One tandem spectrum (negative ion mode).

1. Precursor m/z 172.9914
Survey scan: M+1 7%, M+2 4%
++++ (above 70% of base peak): [93.0337 [C6H5O- (loss of SO3)]]
++ (10-30%): [79.9579]
+ (below 10%): [136.9438]
Annotation: Likely formula C6H6O4S ([M-H]-, ion C6H5O4S-). Confidence 0.80. RT = 0.4 min.
Candidates for C6H6O4S [M-H]-, with the chance of each: O-phenolsulfonic acid, O=S(=O)(O)c1ccccc1O (0.07); Phenylsulfate, O=S(=O)(O)Oc1ccccc1 (0.07); m-Phenolsulfonic acid, O=S(=O)(O)c1cccc(O)c1 (0.04); none of these (0.82)

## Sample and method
Organism: Homo sapiens
Mass spectrometer: ABI Sciex 6600 TripleTOF
Study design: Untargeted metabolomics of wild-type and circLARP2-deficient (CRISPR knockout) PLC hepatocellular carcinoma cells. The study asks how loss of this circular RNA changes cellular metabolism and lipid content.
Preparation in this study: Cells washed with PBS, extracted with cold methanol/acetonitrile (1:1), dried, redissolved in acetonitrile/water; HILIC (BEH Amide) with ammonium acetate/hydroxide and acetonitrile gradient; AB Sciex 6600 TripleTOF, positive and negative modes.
Genotype: wild type
Strain: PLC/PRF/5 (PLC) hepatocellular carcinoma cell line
Material: Cultured cells
Sample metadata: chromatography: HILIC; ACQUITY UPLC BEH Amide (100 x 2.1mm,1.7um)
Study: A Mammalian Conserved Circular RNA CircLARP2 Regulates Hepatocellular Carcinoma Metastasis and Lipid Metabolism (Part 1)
